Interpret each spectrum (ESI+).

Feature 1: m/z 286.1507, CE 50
60.0556 (15), 70.0650 (100, C4H8N+), 72.0806 (14, C4H10N+), 84.0443 (85, C4H6NO+), 112.0862 (11, C5H10N3+), 115.0864 (15, C5H11N2O+), 116.0706 (33, C5H10NO2+), 154.0612 (17, C6H8N3O2+), 227.1029 (23, C10H15N2O4+), 286.1506 (29, precursor)
Assignment: Likely formula C11H19N5O4 ([M+H]+, ion C11H20N5O4+). Likely class: Carboxylic acids and derivatives. Retention time: 10.2 min.

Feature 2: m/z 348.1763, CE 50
60.0444 (17, C2H6NO+), 69.0698 (14, C5H9+), 70.0653 (8, C4H8N+), 72.0808 (9, C4H10N+), 74.0597 (14, C3H8NO+), 84.0445 (8, C4H6NO+), 86.0962 (100, C5H12N+), 102.0551 (10, C4H8NO2+), 148.0605 (22, C5H10NO4+), 235.0914 (13, C8H15N2O6+), 269.8472 (6)
Assignment: Likely formula C14H25N3O7 ([M+H]+, ion C14H26N3O7+). Likely class: Polypeptides. Retention time: 10.2 min.
Candidates for C14H25N3O7 [M+H]+, with the chance of each: Ile-Ser-Glu, CCC(C)C(N)C(=O)NC(CO)C(=O)NC(CCC(=O)O)C(=O)O (45%); Ile-Glu-Ser, CCC(C)C(N)C(=O)NC(CCC(=O)O)C(=O)NC(CO)C(=O)O (4%); other (51%)

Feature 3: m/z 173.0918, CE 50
44.0494 (18, C2H6N+), 56.0495 (14, C3H6N+), 58.0650 (9, C3H8N+), 68.9690 (8), 70.0650 (100, C4H8N+), 84.0449 (8, C4H6NO+), 84.0809 (19, C5H10N+), 86.0965 (11, C5H12N+), 94.0575 (9), 116.0705 (33, C5H10NO2+)
Assignment: Glycyl-L-proline, NCC(=O)N1CCCC1C(=O)O or a close isomer (C7H12N2O3, [M+H]+). Likely class: Carboxylic acids and derivatives. Retention time: 10.2 min.
Candidates for C7H12N2O3 [M+H]+, with the chance of each: Glycyl-L-proline, NCC(=O)N1CCCC1C(=O)O (91%); other (9%)

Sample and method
Species: Escherichia coli
Instrument: Thermo Orbitrap Exploris 240
Sample: strain: clinical isolate; material: culture supernatant; time: 2 h; treatment: untreated growth control; timepoint: 2h; sample source: E coli bacteria medium supernatant
Dataset: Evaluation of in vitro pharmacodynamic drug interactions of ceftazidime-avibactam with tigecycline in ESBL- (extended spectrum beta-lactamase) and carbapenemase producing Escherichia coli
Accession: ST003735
